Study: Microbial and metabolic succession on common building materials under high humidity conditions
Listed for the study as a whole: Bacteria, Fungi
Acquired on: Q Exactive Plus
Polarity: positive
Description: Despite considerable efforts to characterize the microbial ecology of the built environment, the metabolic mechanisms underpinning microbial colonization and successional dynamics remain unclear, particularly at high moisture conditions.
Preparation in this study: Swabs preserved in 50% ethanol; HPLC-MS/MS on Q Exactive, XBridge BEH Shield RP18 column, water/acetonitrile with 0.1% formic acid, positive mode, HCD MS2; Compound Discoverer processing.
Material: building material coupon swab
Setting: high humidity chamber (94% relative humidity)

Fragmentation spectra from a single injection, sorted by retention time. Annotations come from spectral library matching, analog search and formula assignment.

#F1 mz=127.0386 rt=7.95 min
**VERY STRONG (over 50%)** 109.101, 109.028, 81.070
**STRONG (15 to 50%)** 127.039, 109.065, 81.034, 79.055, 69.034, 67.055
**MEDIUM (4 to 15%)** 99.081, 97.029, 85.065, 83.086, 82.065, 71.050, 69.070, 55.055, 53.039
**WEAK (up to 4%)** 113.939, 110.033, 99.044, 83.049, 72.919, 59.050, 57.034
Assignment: Ion formula C6H7O3+; adduct and structure open. (p = 1.00).
Annotated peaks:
m/z 53.039 C4H5+ (C2H2O3 lost)
m/z 55.055 C4H7+ (C2O3 lost)
m/z 69.034 C4H5O+ (C2H2O2 lost)
m/z 71.050 C4H7O+ (C2O2 lost)
m/z 81.034 C5H5O+ (CH2O2 lost)
m/z 97.029 C5H5O2+ (CH2O lost)
m/z 109.028 C6H5O2+ (H2O lost)
m/z 127.039 C6H7O3+ (precursor)

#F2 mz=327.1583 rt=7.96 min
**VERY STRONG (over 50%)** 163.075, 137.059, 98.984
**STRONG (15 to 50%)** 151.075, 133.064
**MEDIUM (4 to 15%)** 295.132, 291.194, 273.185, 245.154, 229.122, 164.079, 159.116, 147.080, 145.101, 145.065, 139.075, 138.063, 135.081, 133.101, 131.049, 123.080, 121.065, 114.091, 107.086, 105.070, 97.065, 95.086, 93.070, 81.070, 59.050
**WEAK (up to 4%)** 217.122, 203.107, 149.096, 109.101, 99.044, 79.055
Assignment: Ion formula C20H23O4+; adduct and structure open. (p = 1.00).
Chance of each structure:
Secoisolariciresinol, COc1cc(CC(CO)C(CO)Cc2ccc(O)c(OC)c2)ccc1O as [M+H-2H2O]+ (30%)
CC=Cc1cc(OC)c2c(c1)C(C)C(c1ccc(O)c(OC)c1)O2 as [M+H]+ (5%)
none of these (65%)
Annotated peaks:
m/z 59.050 C3H7O+
m/z 81.070 C6H9+
m/z 93.070 C7H9+
m/z 95.086 C7H11+
m/z 97.065 C6H9O+
m/z 105.070 C8H9+
m/z 107.086 C8H11+
m/z 121.065 C8H9O+
m/z 123.080 C8H11O+
m/z 131.049 C9H7O+
m/z 133.064 C9H9O+
m/z 133.101 C10H13+
m/z 135.081 C9H11O+
m/z 137.059 C8H9O2+
m/z 139.075 C8H11O2+
m/z 145.065 C10H9O+
m/z 145.101 C11H13+
m/z 147.080 C10H11O+
m/z 151.075 C9H11O2+
m/z 159.116 C12H15+
m/z 163.075 C10H11O2+
m/z 229.122 C15H17O2+ (C5H6O2 lost)
m/z 245.154 C16H21O2+ (C4H2O2 lost)
m/z 295.132 C19H19O3+ (CH4O lost)

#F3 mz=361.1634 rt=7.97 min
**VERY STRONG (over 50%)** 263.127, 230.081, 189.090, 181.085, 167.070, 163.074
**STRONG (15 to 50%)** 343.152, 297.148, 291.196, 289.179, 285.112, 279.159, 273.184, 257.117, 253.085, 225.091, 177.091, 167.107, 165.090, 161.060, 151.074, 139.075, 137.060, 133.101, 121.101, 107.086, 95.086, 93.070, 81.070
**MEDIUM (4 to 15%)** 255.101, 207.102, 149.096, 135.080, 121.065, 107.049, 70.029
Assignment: Ion formula C20H25O6+; adduct and structure open. (p = 1.00).
Annotated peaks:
m/z 81.070 C6H9+
m/z 93.070 C7H9+
m/z 95.086 C7H11+
m/z 107.049 C7H7O+
m/z 107.086 C8H11+
m/z 121.065 C8H9O+
m/z 121.101 C9H13+
m/z 133.101 C10H13+
m/z 135.080 C9H11O+
m/z 137.060 C8H9O2+
m/z 139.075 C8H11O2+
m/z 149.096 C10H13O+
m/z 151.074 C9H11O2+
m/z 161.060 C10H9O2+
m/z 163.074 C10H11O2+
m/z 167.070 C9H11O3+
m/z 167.107 C10H15O2+
m/z 177.091 C11H13O2+
m/z 181.085 C10H13O3+
m/z 189.090 C12H13O2+
m/z 207.102 C12H15O3+
m/z 225.091 C15H13O2+
m/z 255.101 C16H15O3+
m/z 257.117 C16H17O3+
m/z 263.127 C15H19O4+ (C5H6O2 lost)
m/z 273.184 C18H25O2+ (C2O4 lost)
m/z 279.159 C16H23O4+ (C4H2O2 lost)
m/z 285.112 C17H17O4+ (C3H8O2 lost)
m/z 289.179 C18H25O3+ (C2O3 lost)
m/z 297.148 C19H21O3+ (CH2O2 + H2O lost)
m/z 343.152 C20H23O5+ (H2O lost)

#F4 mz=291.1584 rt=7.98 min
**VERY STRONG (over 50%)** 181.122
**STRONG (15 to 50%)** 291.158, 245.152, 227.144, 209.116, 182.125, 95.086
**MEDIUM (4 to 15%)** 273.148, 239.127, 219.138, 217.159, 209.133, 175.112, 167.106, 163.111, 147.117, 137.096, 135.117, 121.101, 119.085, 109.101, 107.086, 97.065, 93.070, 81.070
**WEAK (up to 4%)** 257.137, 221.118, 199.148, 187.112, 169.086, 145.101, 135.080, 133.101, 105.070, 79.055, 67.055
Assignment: Ion formula C17H23O4+; adduct and structure open. (p = 0.98).
Annotated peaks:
m/z 81.070 C6H9+
m/z 93.070 C7H9+
m/z 95.086 C7H11+
m/z 97.065 C6H9O+
m/z 107.086 C8H11+
m/z 109.101 C8H13+
m/z 119.085 C9H11+
m/z 121.101 C9H13+
m/z 135.117 C10H15+
m/z 137.096 C9H13O+
m/z 147.117 C11H15+
m/z 163.111 C11H15O+
m/z 167.106 C10H15O2+
m/z 175.112 C12H15O+
m/z 181.122 C11H17O2+
m/z 209.133 C16H17+ (CH6O4 lost)
m/z 217.159 C15H21O+ (C2H2O3 lost)
m/z 219.138 C14H19O2+ (C3H4O2 lost)
m/z 239.127 C13H19O4+ (C4H4 lost)
m/z 245.152 C16H21O2+ (CH2O2 lost)
m/z 273.148 C17H21O3+ (H2O lost)
m/z 291.158 C17H23O4+ (precursor)

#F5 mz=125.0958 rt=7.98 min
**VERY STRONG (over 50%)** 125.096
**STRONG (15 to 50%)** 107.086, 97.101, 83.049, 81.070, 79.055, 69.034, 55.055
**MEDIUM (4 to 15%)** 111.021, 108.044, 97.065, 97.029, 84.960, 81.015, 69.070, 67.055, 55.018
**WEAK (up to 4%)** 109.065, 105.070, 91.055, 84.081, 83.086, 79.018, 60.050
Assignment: Ion formula C8H13O+; adduct and structure open. (p = 0.99).
Annotated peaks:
m/z 55.018 C3H3O+ (C5H10 lost)
m/z 55.055 C4H7+ (C4H6O lost)
m/z 67.055 C5H7+ (C3H6O lost)
m/z 69.034 C4H5O+ (C4H8 lost)
m/z 69.070 C5H9+ (C3H4O lost)
m/z 79.055 C6H7+ (C2H6O lost)
m/z 81.070 C6H9+ (C2H4O lost)
m/z 83.049 C5H7O+ (C3H6 lost)
m/z 83.086 C6H11+ (C2H2O lost)
m/z 91.055 C7H7+ (CH6O lost)
m/z 97.065 C6H9O+ (C2H4 lost)
m/z 97.101 C7H13+ (CO lost)
m/z 107.086 C8H11+ (H2O lost)
m/z 109.065 C7H9O+ (CH4 lost)
m/z 125.096 C8H13O+ (precursor)

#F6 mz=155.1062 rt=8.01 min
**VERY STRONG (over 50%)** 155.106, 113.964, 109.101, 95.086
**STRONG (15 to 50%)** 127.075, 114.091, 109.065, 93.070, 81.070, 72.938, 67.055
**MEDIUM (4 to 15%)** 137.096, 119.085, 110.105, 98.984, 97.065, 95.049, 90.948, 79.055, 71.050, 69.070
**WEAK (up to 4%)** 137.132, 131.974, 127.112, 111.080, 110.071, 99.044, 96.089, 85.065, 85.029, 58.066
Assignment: Ion formula C9H15O2+; adduct and structure open. (p = 1.00).
Annotated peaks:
m/z 67.055 C5H7+ (C4H8O2 lost)
m/z 69.070 C5H9+ (C4H6O2 lost)
m/z 71.050 C4H7O+ (C5H8O lost)
m/z 79.055 C6H7+ (C3H8O2 lost)
m/z 81.070 C6H9+ (C3H6O2 lost)
m/z 93.070 C7H9+ (C2H6O2 lost)
m/z 95.049 C6H7O+ (C3H8O lost)
m/z 95.086 C7H11+ (C2H4O2 lost)
m/z 97.065 C6H9O+ (C3H6O lost)
m/z 109.065 C7H9O+ (C2H6O lost)
m/z 109.101 C8H13+ (CH2O2 lost)
m/z 119.085 C9H11+ (2 H2O lost)
m/z 127.075 C7H11O2+ (C2H4 lost)
m/z 137.096 C9H13O+ (H2O lost)
m/z 155.106 C9H15O2+ (precursor)

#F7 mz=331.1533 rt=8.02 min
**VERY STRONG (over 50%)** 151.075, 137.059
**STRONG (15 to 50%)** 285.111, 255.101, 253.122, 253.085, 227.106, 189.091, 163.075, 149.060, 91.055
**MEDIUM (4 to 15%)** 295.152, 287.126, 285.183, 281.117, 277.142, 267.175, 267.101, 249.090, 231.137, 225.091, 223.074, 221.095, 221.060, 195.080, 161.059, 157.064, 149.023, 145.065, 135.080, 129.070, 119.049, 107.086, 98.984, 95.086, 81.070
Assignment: Ion C19H23O5+, likely [M+H]+ of C19H22O5; structure open. (p = 0.93).
Annotated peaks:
m/z 81.070 C6H9+
m/z 91.055 C7H7+
m/z 95.086 C7H11+
m/z 107.086 C8H11+
m/z 119.049 C8H7O+
m/z 129.070 C10H9+
m/z 135.080 C9H11O+
m/z 137.059 C8H9O2+
m/z 145.065 C10H9O+
m/z 149.023 C8H5O3+
m/z 149.060 C9H9O2+
m/z 151.075 C9H11O2+
m/z 157.064 C11H9O+
m/z 161.059 C10H9O2+
m/z 163.075 C10H11O2+
m/z 189.091 C12H13O2+
m/z 195.080 C14H11O+
m/z 221.095 C16H13O+
m/z 225.091 C15H13O2+
m/z 227.106 C15H15O2+
m/z 231.137 C15H19O2+
m/z 249.090 C17H13O2+ (C2H10O3 lost)
m/z 253.085 C16H13O3+ (C3H10O2 lost)
m/z 253.122 C17H17O2+ (C2H6O3 lost)
m/z 255.101 C16H15O3+ (C3H8O2 lost)
m/z 267.101 C17H15O3+ (C2H8O2 lost)
m/z 277.142 C16H21O4+ (C3H2O lost)
m/z 281.117 C18H17O3+ (CH6O2 lost)
m/z 285.111 C17H17O4+ (C2H6O lost)
m/z 287.126 C17H19O4+ (C2H4O lost)

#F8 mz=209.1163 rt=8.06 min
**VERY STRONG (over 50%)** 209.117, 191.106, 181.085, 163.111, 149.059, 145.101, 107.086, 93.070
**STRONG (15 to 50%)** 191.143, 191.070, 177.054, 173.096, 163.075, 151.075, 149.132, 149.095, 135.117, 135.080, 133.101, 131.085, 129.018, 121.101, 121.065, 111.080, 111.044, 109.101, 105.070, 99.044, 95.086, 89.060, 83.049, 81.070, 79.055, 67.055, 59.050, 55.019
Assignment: Ion formula C12H17O3+; adduct and structure open. (p = 1.00).
Annotated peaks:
m/z 55.019 C3H3O+
m/z 59.050 C3H7O+
m/z 67.055 C5H7+
m/z 79.055 C6H7+
m/z 81.070 C6H9+
m/z 83.049 C5H7O+
m/z 93.070 C7H9+
m/z 95.086 C7H11+
m/z 99.044 C5H7O2+
m/z 105.070 C8H9+
m/z 107.086 C8H11+
m/z 109.101 C8H13+
m/z 111.044 C6H7O2+ (C6H10O lost)
m/z 111.080 C7H11O+ (C5H6O2 lost)
m/z 121.065 C8H9O+ (C4H8O2 lost)
m/z 121.101 C9H13+ (C3H4O3 lost)
m/z 131.085 C10H11+ (C2H6O3 lost)
m/z 133.101 C10H13+ (C2H4O3 lost)
m/z 135.080 C9H11O+ (C3H6O2 lost)
m/z 135.117 C10H15+ (C2H2O3 lost)
m/z 145.101 C11H13+ (CH2O2 + H2O lost)
m/z 149.059 C9H9O2+ (C3H8O lost)
m/z 149.095 C10H13O+ (C2H4O2 lost)
m/z 151.075 C9H11O2+ (C3H6O lost)
m/z 163.075 C10H11O2+ (C2H6O lost)
m/z 163.111 C11H15O+ (CH2O2 lost)
m/z 173.096 C12H13O+ (2 H2O lost)
m/z 181.085 C10H13O3+ (C2H4 lost)
m/z 191.106 C12H15O2+ (H2O lost)
m/z 209.117 C12H17O3+ (precursor)

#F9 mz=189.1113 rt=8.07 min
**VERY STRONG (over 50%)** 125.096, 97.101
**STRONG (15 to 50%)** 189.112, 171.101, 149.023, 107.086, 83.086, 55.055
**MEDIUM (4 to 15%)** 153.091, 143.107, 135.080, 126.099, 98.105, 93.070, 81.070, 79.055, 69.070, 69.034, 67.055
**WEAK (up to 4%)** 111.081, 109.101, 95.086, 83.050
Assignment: [M+H]+, C9H16O4, O=C(O)CCCCCCCC(=O)O, Azelaic acid [level 2].
Annotated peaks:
m/z 55.055 C4H7+
m/z 67.055 C5H7+
m/z 69.034 C4H5O+
m/z 69.070 C5H9+
m/z 79.055 C6H7+
m/z 81.070 C6H9+
m/z 83.050 C5H7O+
m/z 83.086 C6H11+
m/z 93.070 C7H9+ (C2H8O4 lost)
m/z 97.101 C7H13+ (C2H4O4 lost)
m/z 107.086 C8H11+ (CH6O4 lost)
m/z 111.081 C7H11O+ (C2H6O3 lost)
m/z 125.096 C8H13O+ (CH2O2 + H2O lost)
m/z 135.080 C9H11O+ (3 H2O lost)
m/z 143.107 C8H15O2+ (CH2O2 lost)
m/z 153.091 C9H13O2+ (2 H2O lost)
m/z 171.101 C9H15O3+ (H2O lost)
m/z 189.112 C9H17O4+ (precursor)

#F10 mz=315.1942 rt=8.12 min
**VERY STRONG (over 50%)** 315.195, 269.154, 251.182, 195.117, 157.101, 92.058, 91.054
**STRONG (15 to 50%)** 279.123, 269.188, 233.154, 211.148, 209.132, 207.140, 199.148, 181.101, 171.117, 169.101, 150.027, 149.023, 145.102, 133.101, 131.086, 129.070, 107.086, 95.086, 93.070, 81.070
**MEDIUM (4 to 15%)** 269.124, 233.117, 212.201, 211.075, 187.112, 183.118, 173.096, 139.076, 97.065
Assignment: Ion formula C20H27O3+; adduct and structure open. (p = 1.00).
Annotated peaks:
m/z 81.070 C6H9+
m/z 91.054 C7H7+
m/z 93.070 C7H9+
m/z 95.086 C7H11+
m/z 97.065 C6H9O+
m/z 107.086 C8H11+
m/z 129.070 C10H9+
m/z 131.086 C10H11+
m/z 133.101 C10H13+
m/z 139.076 C8H11O2+
m/z 145.102 C11H13+
m/z 149.023 C8H5O3+
m/z 157.101 C12H13+
m/z 169.101 C13H13+
m/z 171.117 C13H15+
m/z 173.096 C12H13O+
m/z 181.101 C14H13+
m/z 183.118 C14H15+
m/z 187.112 C13H15O+
m/z 195.117 C15H15+
m/z 199.148 C15H19+
m/z 209.132 C16H17+
m/z 211.148 C16H19+
m/z 233.117 C14H17O3+ (C6H10 lost)
m/z 233.154 C15H21O2+ (C5H6O lost)
m/z 269.154 C18H21O2+ (C2H6O lost)
m/z 315.195 C20H27O3+ (precursor)

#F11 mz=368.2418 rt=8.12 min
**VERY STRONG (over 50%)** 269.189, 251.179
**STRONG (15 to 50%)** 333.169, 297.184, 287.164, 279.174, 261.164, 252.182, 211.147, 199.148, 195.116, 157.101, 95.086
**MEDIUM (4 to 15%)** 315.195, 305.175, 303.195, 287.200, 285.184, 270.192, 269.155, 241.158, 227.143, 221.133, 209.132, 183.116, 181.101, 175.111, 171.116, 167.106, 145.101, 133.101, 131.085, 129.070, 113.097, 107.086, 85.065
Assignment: Ion C20H34NO5+, likely [M+NH4]+ of C20H30O5; structure open. (p = 0.97).
Annotated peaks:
m/z 85.065 C5H9O+
m/z 95.086 C7H11+
m/z 107.086 C8H11+
m/z 113.097 C7H13O+
m/z 129.070 C10H9+
m/z 131.085 C10H11+
m/z 133.101 C10H13+
m/z 145.101 C11H13+
m/z 157.101 C12H13+
m/z 167.106 C10H15O2+
m/z 171.116 C13H15+
m/z 175.111 C12H15O+
m/z 181.101 C14H13+
m/z 183.116 C14H15+
m/z 195.116 C15H15+
m/z 199.148 C15H19+
m/z 221.133 C17H17+
m/z 241.158 C17H21O+
m/z 251.179 C19H23+
m/z 269.155 C18H21O2+ (C2H13NO3 lost)
m/z 269.189 C19H25O+ (CH9NO4 lost)
m/z 279.174 C20H23O+ (H11NO4 lost)
m/z 285.184 C19H25O2+ (CH9NO3 lost)
m/z 287.164 C18H23O3+ (C2H11NO2 lost)
m/z 287.200 C19H27O2+ (CH7NO3 lost)
m/z 297.184 C20H25O2+ (H9NO3 lost)
m/z 303.195 C19H27O3+ (CH7NO2 lost)
m/z 305.175 C18H25O4+ (C2H9NO lost)
m/z 315.195 C20H27O3+ (2 H2O + NH3 lost)

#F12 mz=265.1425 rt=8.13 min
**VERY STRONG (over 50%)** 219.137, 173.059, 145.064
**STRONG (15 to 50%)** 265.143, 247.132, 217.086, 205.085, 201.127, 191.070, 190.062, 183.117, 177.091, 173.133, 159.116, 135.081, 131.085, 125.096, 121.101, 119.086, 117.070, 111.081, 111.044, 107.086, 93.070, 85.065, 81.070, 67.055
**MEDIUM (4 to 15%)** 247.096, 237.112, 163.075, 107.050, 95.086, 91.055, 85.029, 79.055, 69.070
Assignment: Ion formula C15H21O4+; adduct and structure open. (p = 1.00).
Annotated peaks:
m/z 67.055 C5H7+
m/z 69.070 C5H9+
m/z 79.055 C6H7+
m/z 81.070 C6H9+
m/z 85.029 C4H5O2+
m/z 85.065 C5H9O+
m/z 91.055 C7H7+
m/z 93.070 C7H9+
m/z 95.086 C7H11+
m/z 107.050 C7H7O+
m/z 107.086 C8H11+
m/z 111.044 C6H7O2+
m/z 111.081 C7H11O+
m/z 117.070 C9H9+
m/z 119.086 C9H11+
m/z 121.101 C9H13+
m/z 125.096 C8H13O+
m/z 131.085 C10H11+
m/z 135.081 C9H11O+
m/z 145.064 C10H9O+
m/z 159.116 C12H15+
m/z 163.075 C10H11O2+
m/z 173.133 C13H17+ (C2H4O4 lost)
m/z 177.091 C11H13O2+ (C4H8O2 lost)
m/z 183.117 C14H15+ (CH6O4 lost)
m/z 190.062 C11H10O3+•
m/z 191.070 C11H11O3+ (C4H10O lost)
m/z 201.127 C14H17O+ (CH2O2 + H2O lost)
m/z 205.085 C12H13O3+ (C3H8O lost)
m/z 217.086 C13H13O3+ (C2H8O lost)
m/z 219.137 C14H19O2+ (CH2O2 lost)
m/z 237.112 C13H17O4+ (C2H4 lost)
m/z 247.132 C15H19O3+ (H2O lost)
m/z 265.143 C15H21O4+ (precursor)

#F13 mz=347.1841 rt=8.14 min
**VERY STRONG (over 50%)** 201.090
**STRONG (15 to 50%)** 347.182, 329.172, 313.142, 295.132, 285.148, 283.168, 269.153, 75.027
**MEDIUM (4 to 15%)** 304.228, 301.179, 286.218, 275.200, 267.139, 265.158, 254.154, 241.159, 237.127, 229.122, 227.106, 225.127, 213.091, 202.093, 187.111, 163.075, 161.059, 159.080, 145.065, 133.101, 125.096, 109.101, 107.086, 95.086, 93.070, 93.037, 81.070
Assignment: Ion C20H27O5+, likely [M+H]+ of C20H26O5; structure open. Likely class: Prenol lipids. (p = 0.90).
Chance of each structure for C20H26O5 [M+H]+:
CC(O)(CO)c1ccc2c(c1)C(=O)CC1C(C)(C(=O)O)CCCC21C (10%)
none of these (90%)
Annotated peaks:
m/z 81.070 C6H9+
m/z 93.070 C7H9+
m/z 95.086 C7H11+
m/z 107.086 C8H11+
m/z 109.101 C8H13+
m/z 125.096 C8H13O+
m/z 133.101 C10H13+
m/z 145.065 C10H9O+
m/z 159.080 C11H11O+
m/z 161.059 C10H9O2+
m/z 163.075 C10H11O2+
m/z 187.111 C13H15O+
m/z 201.090 C13H13O2+
m/z 213.091 C14H13O2+
m/z 225.127 C16H17O+
m/z 227.106 C15H15O2+
m/z 229.122 C15H17O2+
m/z 237.127 C17H17O+
m/z 241.159 C17H21O+
m/z 265.158 C19H21O+ (CH6O4 lost)
m/z 269.153 C18H21O2+ (C2H6O3 lost)
m/z 275.200 C18H27O2+ (C2O3 lost)
m/z 283.168 C19H23O2+ (CH2O2 + H2O lost)
m/z 285.148 C18H21O3+ (C2H6O2 lost)
m/z 295.132 C19H19O3+ (CH8O2 lost)
m/z 301.179 C19H25O3+ (CH2O2 lost)
m/z 313.142 C19H21O4+ (CH6O lost)
m/z 347.182 C20H27O5+ (precursor)

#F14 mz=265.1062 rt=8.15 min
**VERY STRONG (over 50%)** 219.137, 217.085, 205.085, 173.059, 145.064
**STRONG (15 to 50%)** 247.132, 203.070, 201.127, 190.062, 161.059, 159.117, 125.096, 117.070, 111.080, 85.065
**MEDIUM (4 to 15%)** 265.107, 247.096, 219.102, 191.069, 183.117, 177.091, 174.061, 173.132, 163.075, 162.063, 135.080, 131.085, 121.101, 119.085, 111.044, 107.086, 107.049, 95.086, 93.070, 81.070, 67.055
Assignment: Ion formula C14H17O5+; adduct and structure open. (p = 0.99).
Annotated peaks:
m/z 67.055 C5H7+
m/z 81.070 C6H9+
m/z 85.065 C5H9O+
m/z 93.070 C7H9+
m/z 95.086 C7H11+
m/z 107.049 C7H7O+
m/z 107.086 C8H11+
m/z 111.044 C6H7O2+
m/z 111.080 C7H11O+
m/z 117.070 C9H9+
m/z 119.085 C9H11+
m/z 121.101 C9H13+
m/z 125.096 C8H13O+
m/z 131.085 C10H11+
m/z 135.080 C9H11O+
m/z 145.064 C10H9O+
m/z 159.117 C12H15+
m/z 161.059 C10H9O2+
m/z 163.075 C10H11O2+
m/z 173.059 C11H9O2+ (C3H8O3 lost)
m/z 177.091 C11H13O2+ (C3H4O3 lost)
m/z 190.062 C11H10O3+•
m/z 191.069 C11H11O3+ (C3H6O2 lost)
m/z 203.070 C12H11O3+ (C2H6O2 lost)
m/z 205.085 C12H13O3+ (C2H4O2 lost)
m/z 217.085 C13H13O3+ (CH4O2 lost)
m/z 219.102 C13H15O3+ (CH2O2 lost)
m/z 247.096 C14H15O4+ (H2O lost)
m/z 265.107 C14H17O5+ (precursor)

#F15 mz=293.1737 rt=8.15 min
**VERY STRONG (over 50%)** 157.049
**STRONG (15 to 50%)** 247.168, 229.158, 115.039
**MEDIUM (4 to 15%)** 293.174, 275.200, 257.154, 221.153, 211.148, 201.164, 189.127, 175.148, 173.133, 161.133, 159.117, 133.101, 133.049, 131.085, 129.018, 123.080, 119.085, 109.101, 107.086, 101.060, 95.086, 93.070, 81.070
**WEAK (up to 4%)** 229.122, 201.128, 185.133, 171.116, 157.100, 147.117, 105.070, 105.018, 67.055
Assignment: Ion formula C17H25O4+; adduct and structure open. (p = 0.99).
Annotated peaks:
m/z 81.070 C6H9+
m/z 93.070 C7H9+
m/z 95.086 C7H11+
m/z 101.060 C5H9O2+
m/z 107.086 C8H11+
m/z 109.101 C8H13+
m/z 115.039 C5H7O3+
m/z 119.085 C9H11+
m/z 123.080 C8H11O+
m/z 129.018 C5H5O4+
m/z 131.085 C10H11+
m/z 133.049 C5H9O4+
m/z 133.101 C10H13+
m/z 157.049 C7H9O4+
m/z 159.117 C12H15+
m/z 161.133 C12H17+
m/z 173.133 C13H17+
m/z 175.148 C13H19+
m/z 189.127 C13H17O+
m/z 201.164 C15H21+ (C2H4O4 lost)
m/z 211.148 C16H19+ (CH6O4 lost)
m/z 221.153 C14H21O2+ (C3H4O2 lost)
m/z 229.158 C16H21O+ (CH2O2 + H2O lost)
m/z 247.168 C16H23O2+ (CH2O2 lost)
m/z 257.154 C17H21O2+ (2 H2O lost)
m/z 293.174 C17H25O4+ (precursor)

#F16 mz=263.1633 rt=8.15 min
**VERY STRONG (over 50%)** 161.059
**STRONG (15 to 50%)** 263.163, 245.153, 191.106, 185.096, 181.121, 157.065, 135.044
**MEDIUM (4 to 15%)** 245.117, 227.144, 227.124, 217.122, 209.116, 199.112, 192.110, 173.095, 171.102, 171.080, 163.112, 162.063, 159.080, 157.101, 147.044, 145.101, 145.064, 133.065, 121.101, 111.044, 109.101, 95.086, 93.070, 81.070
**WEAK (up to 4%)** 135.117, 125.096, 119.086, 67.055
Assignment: Ion formula C16H23O3+; adduct and structure open. (p = 1.00).
Annotated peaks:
m/z 81.070 C6H9+
m/z 93.070 C7H9+
m/z 95.086 C7H11+
m/z 109.101 C8H13+
m/z 111.044 C6H7O2+
m/z 121.101 C9H13+
m/z 133.065 C9H9O+
m/z 135.044 C8H7O2+
m/z 145.064 C10H9O+
m/z 145.101 C11H13+
m/z 147.044 C9H7O2+
m/z 157.101 C12H13+
m/z 159.080 C11H11O+
m/z 161.059 C10H9O2+
m/z 163.112 C11H15O+
m/z 171.102 C9H15O3+ (C7H8 lost)
m/z 173.095 C12H13O+ (C4H10O2 lost)
m/z 181.121 C11H17O2+ (C5H6O lost)
m/z 185.096 C13H13O+ (C3H10O2 lost)
m/z 191.106 C12H15O2+ (C4H8O lost)
m/z 199.112 C14H15O+ (C2H8O2 lost)
m/z 209.116 C12H17O3+ (C4H6 lost)
m/z 217.122 C14H17O2+ (C2H6O lost)
m/z 245.153 C16H21O2+ (H2O lost)
m/z 263.163 C16H23O3+ (precursor)

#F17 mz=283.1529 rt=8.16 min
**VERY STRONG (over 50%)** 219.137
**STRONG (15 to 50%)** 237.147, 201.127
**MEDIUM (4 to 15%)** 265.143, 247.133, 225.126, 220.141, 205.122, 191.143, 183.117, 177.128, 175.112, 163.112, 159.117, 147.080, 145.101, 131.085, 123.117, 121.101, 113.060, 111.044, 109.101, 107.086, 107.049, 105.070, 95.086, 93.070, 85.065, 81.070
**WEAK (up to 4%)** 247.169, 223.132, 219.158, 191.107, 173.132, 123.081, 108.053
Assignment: Ion C15H23O5+, likely [M+H]+ of C15H22O5; structure open. (p = 0.93).
Annotated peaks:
m/z 81.070 C6H9+
m/z 85.065 C5H9O+
m/z 93.070 C7H9+
m/z 95.086 C7H11+
m/z 105.070 C8H9+
m/z 107.049 C7H7O+
m/z 107.086 C8H11+
m/z 109.101 C8H13+
m/z 111.044 C6H7O2+
m/z 113.060 C6H9O2+
m/z 121.101 C9H13+
m/z 123.117 C9H15+
m/z 131.085 C10H11+
m/z 145.101 C11H13+
m/z 147.080 C10H11O+
m/z 159.117 C12H15+
m/z 163.112 C11H15O+
m/z 175.112 C12H15O+
m/z 177.128 C12H17O+
m/z 183.117 C14H15+
m/z 191.143 C13H19O+ (C2H4O4 lost)
m/z 201.127 C14H17O+ (CH6O4 lost)
m/z 205.122 C13H17O2+ (C2H6O3 lost)
m/z 219.137 C14H19O2+ (CH2O2 + H2O lost)
m/z 247.133 C15H19O3+ (2 H2O lost)
m/z 265.143 C15H21O4+ (H2O lost)

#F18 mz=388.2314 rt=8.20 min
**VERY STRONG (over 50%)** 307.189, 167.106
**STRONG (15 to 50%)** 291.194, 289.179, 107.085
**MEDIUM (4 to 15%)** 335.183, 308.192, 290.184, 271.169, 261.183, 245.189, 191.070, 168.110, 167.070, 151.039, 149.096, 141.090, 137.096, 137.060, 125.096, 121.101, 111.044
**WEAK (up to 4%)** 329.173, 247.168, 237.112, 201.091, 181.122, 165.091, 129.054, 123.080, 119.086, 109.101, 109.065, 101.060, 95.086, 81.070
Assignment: Ion C19H34NO7+, likely [M+NH4]+ of C19H30O7; structure open. (p = 0.92).
Annotated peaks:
m/z 107.085 C8H11+
m/z 111.044 C6H7O2+
m/z 121.101 C9H13+
m/z 125.096 C8H13O+
m/z 137.060 C8H9O2+
m/z 137.096 C9H13O+
m/z 141.090 C8H13O2+
m/z 149.096 C10H13O+
m/z 151.039 C8H7O3+
m/z 167.070 C9H11O3+
m/z 167.106 C10H15O2+
m/z 191.070 C11H11O3+
m/z 245.189 C17H25O+
m/z 271.169 C18H23O2+
m/z 289.179 C18H25O3+ (CH9NO4 lost)
m/z 291.194 C18H27O3+ (CH7NO4 lost)
m/z 307.189 C18H27O4+ (CH7NO3 lost)
